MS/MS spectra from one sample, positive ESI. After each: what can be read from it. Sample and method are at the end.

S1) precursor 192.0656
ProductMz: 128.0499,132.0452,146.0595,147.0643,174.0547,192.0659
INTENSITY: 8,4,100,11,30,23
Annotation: Ion formula C10H10NO3+; adduct and structure open. It comes off at 2.2 min.
Peaks: 128.0499 C9H6N+ loss of CH2O2 + H2O; 132.0452 C8H6NO+ loss of C2H4O2; 146.0595 C9H8NO+ loss of CH2O2; 174.0547 C10H8NO2+ loss of H2O; 192.0659 C10H10NO3+ (precursor)

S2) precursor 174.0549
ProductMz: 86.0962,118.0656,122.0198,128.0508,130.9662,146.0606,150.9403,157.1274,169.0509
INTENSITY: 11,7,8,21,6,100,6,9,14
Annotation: Likely formula C10H7NO2 ([M+H]+, ion C10H8NO2+). It comes off at 2.2 min.
Peaks: 118.0656 C8H8N+ loss of C2O2; 146.0606 C9H8NO+ loss of CO

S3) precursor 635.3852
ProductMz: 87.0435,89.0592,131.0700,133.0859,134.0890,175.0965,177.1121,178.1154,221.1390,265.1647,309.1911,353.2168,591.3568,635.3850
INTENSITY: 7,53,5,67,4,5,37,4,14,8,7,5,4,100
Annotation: Ion formula C28H59O15+; adduct and structure open. It comes off at 2.9 min.
Peaks: 87.0435 C4H7O2+; 89.0592 C4H9O2+; 131.0700 C6H11O3+; 133.0859 C6H13O3+; 175.0965 C8H15O4+; 177.1121 C8H17O4+; 221.1390 C10H21O5+; 265.1647 C12H25O6+; 309.1911 C14H29O7+; 353.2168 C16H33O8+; 591.3568 C26H55O14+ loss of C2H4O; 635.3850 C28H59O15+ (precursor)

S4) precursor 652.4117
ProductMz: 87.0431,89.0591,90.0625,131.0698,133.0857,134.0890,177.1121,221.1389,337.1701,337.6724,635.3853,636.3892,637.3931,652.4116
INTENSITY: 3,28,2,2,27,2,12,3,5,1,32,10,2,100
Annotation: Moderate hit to HO-PEG14-OH, OCCOCCOCCOCCOCCOCCOCCOCCOCCOCCOCCOCCOCCOCCO; C28H58O15 as [M+NH4]+. The formula is firmer than the structure. It comes off at 2.9 min.
Peaks: 87.0431 C4H7O2+; 89.0591 C4H9O2+; 131.0698 C6H11O3+; 133.0857 C6H13O3+; 177.1121 C8H17O4+; 221.1389 C10H21O5+; 635.3853 C28H59O15+ loss of NH3; 652.4116 C28H62NO15+ (precursor)

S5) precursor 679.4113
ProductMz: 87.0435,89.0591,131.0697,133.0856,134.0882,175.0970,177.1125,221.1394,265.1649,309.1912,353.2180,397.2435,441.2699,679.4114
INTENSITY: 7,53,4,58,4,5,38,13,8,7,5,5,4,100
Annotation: Ion formula C30H63O16+; adduct and structure open. It comes off at 2.9 min.
Peaks: 87.0435 C4H7O2+; 89.0591 C4H9O2+; 131.0697 C6H11O3+; 133.0856 C6H13O3+; 175.0970 C8H15O4+; 177.1125 C8H17O4+; 265.1649 C12H25O6+; 309.1912 C14H29O7+; 353.2180 C16H33O8+; 397.2435 C18H37O9+; 441.2699 C20H41O10+; 679.4114 C30H63O16+ (precursor)

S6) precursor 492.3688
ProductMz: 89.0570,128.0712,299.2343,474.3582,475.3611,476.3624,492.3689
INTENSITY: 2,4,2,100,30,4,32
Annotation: Likely formula C29H49NO5 ([M+H]+, ion C29H50NO5+). It comes off at 3.4 min.
Peaks: 128.0712 C6H10NO2+; 474.3582 C29H48NO4+ loss of H2O; 492.3689 C29H50NO5+ (precursor)

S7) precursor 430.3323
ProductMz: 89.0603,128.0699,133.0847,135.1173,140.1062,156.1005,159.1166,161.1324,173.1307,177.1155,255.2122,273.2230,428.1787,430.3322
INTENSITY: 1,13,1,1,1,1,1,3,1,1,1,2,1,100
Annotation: Ion formula C27H44NO3+; adduct and structure open. It comes off at 3.5 min.
Peaks: 128.0699 C6H10NO2+; 135.1173 C10H15+; 140.1062 C8H14NO+; 159.1166 C12H15+; 161.1324 C12H17+; 430.3322 C27H44NO3+ (precursor)

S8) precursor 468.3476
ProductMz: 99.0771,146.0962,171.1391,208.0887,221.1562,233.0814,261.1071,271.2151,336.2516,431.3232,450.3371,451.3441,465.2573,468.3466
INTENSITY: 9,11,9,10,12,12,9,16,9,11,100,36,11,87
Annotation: Ion formula C30H46NO3+; adduct and structure open. It comes off at 4.8 min.
Peaks: 146.0962 C10H12N+; 450.3371 C30H44NO2+ loss of H2O; 451.3441 C30H45NO2+•; 468.3466 C30H46NO3+ (precursor)

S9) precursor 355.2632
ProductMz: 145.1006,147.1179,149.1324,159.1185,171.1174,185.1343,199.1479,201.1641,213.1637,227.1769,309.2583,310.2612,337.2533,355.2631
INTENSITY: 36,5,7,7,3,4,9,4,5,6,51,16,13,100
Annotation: Ion formula C24H35O2+; adduct and structure open. Possibly formed in the source. It comes off at 5.0 min.
Peaks: 145.1006 C11H13+; 149.1324 C11H17+; 171.1174 C13H15+; 199.1479 C15H19+; 201.1641 C15H21+; 213.1637 C16H21+; 309.2583 C23H33+ loss of CH2O2; 337.2533 C24H33O+ loss of H2O; 355.2631 C24H35O2+ (precursor)

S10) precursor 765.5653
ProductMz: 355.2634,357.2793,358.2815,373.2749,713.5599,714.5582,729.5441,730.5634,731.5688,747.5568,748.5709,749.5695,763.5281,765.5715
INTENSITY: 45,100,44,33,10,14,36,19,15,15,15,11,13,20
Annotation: Ion formula C48H77O7+; adduct and structure open. It comes off at 7.7 min.
Ranked candidates for C48H76O7 [M+H]+: 21% CC(CCC(=O)OC1CCC2(C)C(C1)CC(O)C1C2CCC2(C)C(C(C)CCC(=O)O)CCC12)C1CCC2C3C(=O)CC4CC(O)CCC4(C)C3CCC12C; 79% other
Peaks: 355.2634 C24H35O2+; 357.2793 C24H37O2+; 373.2749 C24H37O3+; 729.5441 C48H73O5+ loss of 2 H2O; 747.5568 C48H75O6+ loss of H2O; 765.5715 C48H77O7+ (precursor)

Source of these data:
Organism or sample type: Homo sapiens
Acquired on: maXis
Material: feces
Data set: Danone fermentation study
Accession: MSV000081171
